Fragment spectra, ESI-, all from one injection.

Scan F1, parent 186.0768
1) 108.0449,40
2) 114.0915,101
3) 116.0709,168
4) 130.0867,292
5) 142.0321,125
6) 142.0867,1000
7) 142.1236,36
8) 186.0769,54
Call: C8H12NO4-; most likely C8H13NO4 as [M-H]-. No structure assigned. Likely class: Carboxylic acids and derivatives. Confidence 0.99. Retention time: 0.6 min. Energy setting: 57.
Annotated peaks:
  114.0915: C6H12NO- (C2O3 lost)
  116.0709: C5H10NO2- (C3H2O2 lost)
  130.0867: C6H12NO2- (C2O2 lost)
  142.0867: C7H12NO2- (CO2 lost)
  186.0769: C8H12NO4- (precursor)
Candidates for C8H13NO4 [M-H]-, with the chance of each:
  3-methyl-2-(2-oxopropanoylamino)butanoic acid, CC(=O)C(=O)NC(C(=O)O)C(C)C 0.13
  CCC(C)C(NC(=O)C=O)C(=O)O (in silico) 0.06
  CC(C)CC(NC(=O)C=O)C(=O)O (in silico) 0.04
  CC(C)C(=O)C(=O)NC(C)C(=O)O (in silico) 0.03
  none of these 0.74

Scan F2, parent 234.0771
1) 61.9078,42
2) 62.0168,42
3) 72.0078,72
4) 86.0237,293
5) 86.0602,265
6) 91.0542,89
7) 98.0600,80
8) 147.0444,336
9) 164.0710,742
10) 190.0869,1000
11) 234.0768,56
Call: C12H12NO4-; most likely C12H13NO4 as [M-H]-. No structure assigned. Confidence 0.95. Retention time: 0.6 min. Energy setting: 57.
Annotated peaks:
  72.0078: C2H2NO2-
  86.0237: C3H4NO2-
  86.0602: C4H8NO-
  91.0542: C7H7-
  98.0600: C5H8NO-
  147.0444: C9H7O2- (C3H5NO2 lost)
  164.0710: C9H10NO2- (C3H2O2 lost)
  190.0869: C11H12NO2- (CO2 lost)
  234.0768: C12H12NO4- (precursor)
Candidates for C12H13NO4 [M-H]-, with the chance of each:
  2-(2-oxopropanoylamino)-3-phenylpropanoic acid, CC(=O)C(=O)NC(Cc1ccccc1)C(=O)O 0.29
  2-[[(2S)-oxirane-2-carbonyl]amino]-3-phenylpropanoic acid, O=C(O)C(Cc1ccccc1)NC(=O)C1CO1 0.05
  2-(2-carboxyethylideneamino)-3-phenylpropanoic acid, O=C(O)CC=NC(Cc1ccccc1)C(=O)O 0.04
  none of these 0.62

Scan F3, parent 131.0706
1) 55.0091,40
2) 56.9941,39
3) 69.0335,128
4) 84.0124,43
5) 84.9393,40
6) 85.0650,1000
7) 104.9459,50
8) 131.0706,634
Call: Ion formula C6H11O3-; adduct and structure open. Confidence 1.00. Retention time: 0.6 min. Energy setting: 57.
Annotated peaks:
  69.0335: C4H5O- (C2H6O2 lost)
  85.0650: C5H9O- (CH2O2 lost)
  131.0706: C6H11O3- (precursor)

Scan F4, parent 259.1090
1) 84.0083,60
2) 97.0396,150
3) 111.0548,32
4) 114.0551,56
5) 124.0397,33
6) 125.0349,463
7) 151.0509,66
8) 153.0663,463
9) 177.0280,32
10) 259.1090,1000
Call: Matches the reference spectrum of cyclo(tyrosyl-prolyl). Formula C14H16N2O3, ion [M-H]-, structure O=C1C(Cc2ccc(O)cc2)N=C(O)C2CCCN12. Retention time: 0.6 min. Energy setting: 57.
Annotated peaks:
  84.0083: C3H2NO2-
  97.0396: C4H5N2O-
  124.0397: C6H6NO2-
  125.0349: C5H5N2O2-
  153.0663: C7H9N2O2-
  259.1090: C14H15N2O3- (precursor)

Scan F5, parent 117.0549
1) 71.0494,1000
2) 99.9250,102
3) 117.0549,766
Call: Ion formula C5H9O3-; adduct and structure open. Likely class: Fatty Acyls. Confidence 1.00. Retention time: 0.6 min. Energy setting: 57.
Annotated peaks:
  71.0494: C4H7O- (CH2O2 lost)
  117.0549: C5H9O3- (precursor)

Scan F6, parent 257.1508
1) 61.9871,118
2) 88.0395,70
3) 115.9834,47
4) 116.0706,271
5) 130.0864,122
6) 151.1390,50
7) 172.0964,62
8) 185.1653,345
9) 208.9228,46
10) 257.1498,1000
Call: Ion formula C12H21N2O4-; adduct and structure open. Likely class: Carboxylic acids and derivatives. Confidence 0.99. Retention time: 0.6 min. Energy setting: 57.
Annotated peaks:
  88.0395: C3H6NO2-
  116.0706: C5H10NO2-
  130.0864: C6H12NO2-
  172.0964: C8H14NO3- (C4H7NO lost)
  185.1653: C10H21N2O- (C2O3 lost)
  257.1498: C12H21N2O4- (precursor)

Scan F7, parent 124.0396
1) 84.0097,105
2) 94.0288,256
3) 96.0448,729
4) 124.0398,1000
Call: Ion formula C6H6NO2-; adduct and structure open. May be an in-source fragment. Confidence 0.99. Retention time: 0.7 min. Energy setting: 57.
Annotated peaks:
  84.0097: C3H2NO2- (C3H4 lost)
  94.0288: C5H4NO- (CH2O lost)
  96.0448: C5H6NO- (CO lost)
  124.0398: C6H6NO2- (precursor)

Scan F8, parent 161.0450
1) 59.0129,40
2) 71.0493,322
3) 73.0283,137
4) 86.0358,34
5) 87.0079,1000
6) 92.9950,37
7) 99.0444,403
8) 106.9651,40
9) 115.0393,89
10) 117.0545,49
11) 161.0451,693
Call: Ion formula C6H9O5-; adduct and structure open. Confidence 1.00. Retention time: 0.7 min. Energy setting: 57.
Annotated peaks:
  71.0493: C4H7O- (C2H2O4 lost)
  73.0283: C3H5O2- (C3H4O3 lost)
  87.0079: C3H3O3- (C3H6O2 lost)
  99.0444: C5H7O2- (CH2O3 lost)
  115.0393: C5H7O3- (CH2O2 lost)
  117.0545: C5H9O3- (CO2 lost)
  161.0451: C6H9O5- (precursor)

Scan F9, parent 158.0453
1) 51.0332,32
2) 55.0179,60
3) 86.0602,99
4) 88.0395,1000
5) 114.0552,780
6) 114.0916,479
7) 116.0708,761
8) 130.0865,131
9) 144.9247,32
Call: C6H8NO4-; most likely C6H9NO4 as [M-H]-. No structure assigned. Confidence 0.91. Retention time: 0.7 min. Energy setting: 57.
Annotated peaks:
  55.0179: C3H3O-
  86.0602: C4H8NO- (C2O3 lost)
  88.0395: C3H6NO2- (C3H2O2 lost)
  114.0552: C5H8NO2- (CO2 lost)
Candidates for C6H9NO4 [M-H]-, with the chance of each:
  2-(2-oxopropanoylamino)propanoic acid, CC(=O)C(=O)NC(C)C(=O)O 0.33
  none of these 0.67

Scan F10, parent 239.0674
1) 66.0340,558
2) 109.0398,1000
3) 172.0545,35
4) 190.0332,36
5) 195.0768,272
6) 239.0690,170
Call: C10H11N2O5-; most likely C10H12N2O5 as [M-H]-. No structure assigned. Confidence 0.98. Retention time: 0.7 min. Energy setting: 57.
Annotated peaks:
  66.0340: C4H4N-
  109.0398: C5H5N2O-
  195.0768: C9H11N2O3- (CO2 lost)
Candidates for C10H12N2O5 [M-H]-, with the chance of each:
  2-(1H-pyrrole-2-carbonylamino)pentanedioic acid, O=C(O)CCC(NC(=O)c1ccc[nH]1)C(=O)O 0.18
  none of these 0.82

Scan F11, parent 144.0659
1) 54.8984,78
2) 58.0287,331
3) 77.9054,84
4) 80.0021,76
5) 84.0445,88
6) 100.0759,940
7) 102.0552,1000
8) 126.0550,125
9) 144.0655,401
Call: Neutral formula C6H11NO3 ([M-H]-); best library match 4-acetamidobutanoate, SMILES CC(O)=NCCCC(=O)O. Retention time: 0.7 min. Energy setting: 57.
Annotated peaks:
  58.0287: C2H4NO- (C4H6O2 lost)
  84.0445: C4H6NO- (C2H4O2 lost)
  100.0759: C5H10NO- (CO2 lost)
  102.0552: C4H8NO2- (C2H2O lost)
  126.0550: C6H8NO2- (H2O lost)
  144.0655: C6H10NO3- (precursor)

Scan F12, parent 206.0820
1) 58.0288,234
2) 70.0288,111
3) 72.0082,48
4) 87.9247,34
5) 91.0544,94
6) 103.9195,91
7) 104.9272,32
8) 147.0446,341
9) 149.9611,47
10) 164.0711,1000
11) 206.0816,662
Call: N-acetylphenylalanine, C11H13NO3, [M-H]-, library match (level 2). SMILES CC(=O)NC(Cc1ccccc1)C(=O)O. Retention time: 0.7 min. Energy setting: 57.
Annotated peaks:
  58.0288: C2H4NO-
  70.0288: C3H4NO-
  72.0082: C2H2NO2-
  91.0544: C7H7-
  147.0446: C9H7O2- (C2H5NO lost)
  164.0711: C9H10NO2- (C2H2O lost)
  206.0816: C11H12NO3- (precursor)

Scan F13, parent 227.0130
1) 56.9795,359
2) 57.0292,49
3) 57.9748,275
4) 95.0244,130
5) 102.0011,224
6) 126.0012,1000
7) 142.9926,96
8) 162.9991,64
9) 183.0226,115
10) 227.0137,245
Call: C8H7N2O4S-; most likely C8H8N2O4S as [M-H]-. No structure assigned. Confidence 0.96. Retention time: 0.7 min. Energy setting: 57.
Annotated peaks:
  56.9795: C2HS-
  57.9748: CNS-
  95.0244: C4H3N2O-
  102.0011: C3H4NOS-
  126.0012: C5H4NOS-
  183.0226: C7H7N2O2S- (CO2 lost)
  227.0137: C8H7N2O4S- (precursor)

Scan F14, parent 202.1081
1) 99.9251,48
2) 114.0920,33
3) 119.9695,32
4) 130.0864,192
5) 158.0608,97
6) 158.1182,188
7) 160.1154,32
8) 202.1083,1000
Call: C9H16NO4-; most likely C9H17NO4 as [M-H]-. No structure assigned. Likely class: Carboxylic acids and derivatives. Confidence 0.99. Retention time: 0.7 min. Energy setting: 57.
Annotated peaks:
  114.0920: C6H12NO- (C3H4O3 lost)
  130.0864: C6H12NO2- (C3H4O2 lost)
  158.1182: C8H16NO2- (CO2 lost)
  202.1083: C9H16NO4- (precursor)

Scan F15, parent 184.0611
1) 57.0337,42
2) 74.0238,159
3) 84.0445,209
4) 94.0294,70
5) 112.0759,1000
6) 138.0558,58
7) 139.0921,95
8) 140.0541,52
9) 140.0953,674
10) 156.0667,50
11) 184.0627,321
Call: Ion formula C8H10NO4-; adduct and structure open. Likely class: Carboxylic acids and derivatives. Confidence 0.97. Retention time: 0.7 min. Energy setting: 57.
Annotated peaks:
  57.0337: C3H5O-
  74.0238: C2H4NO2-
  84.0445: C4H6NO-
  94.0294: C5H4NO- (C3H6O3 lost)
  112.0759: C6H10NO- (C2O3 lost)
  138.0558: C7H8NO2- (CH2O2 lost)
  156.0667: C7H10NO3- (CO lost)

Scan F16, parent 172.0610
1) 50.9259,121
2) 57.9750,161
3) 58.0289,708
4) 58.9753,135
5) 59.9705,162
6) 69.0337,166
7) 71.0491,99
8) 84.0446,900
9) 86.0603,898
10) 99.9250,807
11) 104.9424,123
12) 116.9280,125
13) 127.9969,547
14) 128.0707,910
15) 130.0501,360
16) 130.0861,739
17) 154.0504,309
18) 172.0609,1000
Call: C7H10NO4-; most likely C7H11NO4 as [M-H]-. No structure assigned. Confidence 0.97. Retention time: 0.7 min. Energy setting: 57.
Annotated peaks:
  58.0289: C2H4NO-
  69.0337: C4H5O-
  71.0491: C4H7O-
  84.0446: C4H6NO- (C3H4O3 lost)
  86.0603: C4H8NO- (C3H2O3 lost)
  127.9969: C4H2NO4- (C3H8 lost)
  128.0707: C6H10NO2- (CO2 lost)
  130.0501: C5H8NO3- (C2H2O lost)
  154.0504: C7H8NO3- (H2O lost)
  172.0609: C7H10NO4- (precursor)
Candidates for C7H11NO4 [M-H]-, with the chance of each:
  2-acetamido-5-oxopentanoic acid, CC(=O)NC(CCC=O)C(=O)O 0.19
  CC(=O)C(=O)NCCCC(=O)O (in silico) 0.05
  none of these 0.76

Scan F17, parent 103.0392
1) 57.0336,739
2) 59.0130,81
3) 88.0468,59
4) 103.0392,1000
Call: Ion formula C4H7O3-; adduct and structure open. Confidence 0.97. Retention time: 0.8 min. Energy setting: 57.
Annotated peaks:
  57.0336: C3H5O- (CH2O2 lost)
  59.0130: C2H3O2- (C2H4O lost)
  103.0392: C4H7O3- (precursor)

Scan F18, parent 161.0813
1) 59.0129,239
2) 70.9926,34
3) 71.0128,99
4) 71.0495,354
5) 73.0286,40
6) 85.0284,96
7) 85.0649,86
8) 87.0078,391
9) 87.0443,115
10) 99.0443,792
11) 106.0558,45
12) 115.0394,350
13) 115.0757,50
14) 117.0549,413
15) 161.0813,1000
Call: Ion formula C7H13O4-; adduct and structure open. Confidence 1.00. Retention time: 0.8 min. Energy setting: 57.
Annotated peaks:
  59.0129: C2H3O2-
  71.0128: C3H3O2- (C4H10O2 lost)
  71.0495: C4H7O- (C3H6O3 lost)
  73.0286: C3H5O2- (C4H8O2 lost)
  85.0284: C4H5O2- (C3H8O2 lost)
  85.0649: C5H9O- (C2H4O3 lost)
  87.0078: C3H3O3- (C4H10O lost)
  87.0443: C4H7O2- (C3H6O2 lost)
  99.0443: C5H7O2- (C2H6O2 lost)
  115.0394: C5H7O3- (C2H6O lost)
  115.0757: C6H11O2- (CH2O2 lost)
  117.0549: C5H9O3- (C2H4O lost)
  161.0813: C7H13O4- (precursor)

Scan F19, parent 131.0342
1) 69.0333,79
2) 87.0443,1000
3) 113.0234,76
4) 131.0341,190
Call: Ion formula C5H7O4-; adduct and structure open. Confidence 1.00. Retention time: 0.8 min. Energy setting: 57.
Annotated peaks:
  69.0333: C4H5O- (CH2O3 lost)
  87.0443: C4H7O2- (CO2 lost)
  113.0234: C5H5O3- (H2O lost)
  131.0341: C5H7O4- (precursor)

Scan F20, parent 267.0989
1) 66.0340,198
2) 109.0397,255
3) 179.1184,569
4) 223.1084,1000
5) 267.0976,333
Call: Ion formula C12H15N2O5-; adduct and structure open. Likely class: Carboxylic acids and derivatives. Confidence 0.93. Retention time: 0.8 min. Energy setting: 57.
Annotated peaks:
  66.0340: C4H4N-
  109.0397: C5H5N2O-
  179.1184: C10H15N2O- (C2O4 lost)
  223.1084: C11H15N2O3- (CO2 lost)
  267.0976: C12H15N2O5- (precursor)

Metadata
Instrument: Thermo Q Exactive HF hybrid Orbitrap
Preparation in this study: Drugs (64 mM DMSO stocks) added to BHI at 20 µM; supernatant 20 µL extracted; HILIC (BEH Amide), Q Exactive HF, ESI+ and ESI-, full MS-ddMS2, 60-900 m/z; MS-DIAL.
Run type: medium control
Material: bacterial growth medium
Treatment: Memantinehydrochloride
Dose: 20 µM
Medium: Brain Heart Infusion
Project: Bioaccumulation and degradation of drugs in stool-derived communities
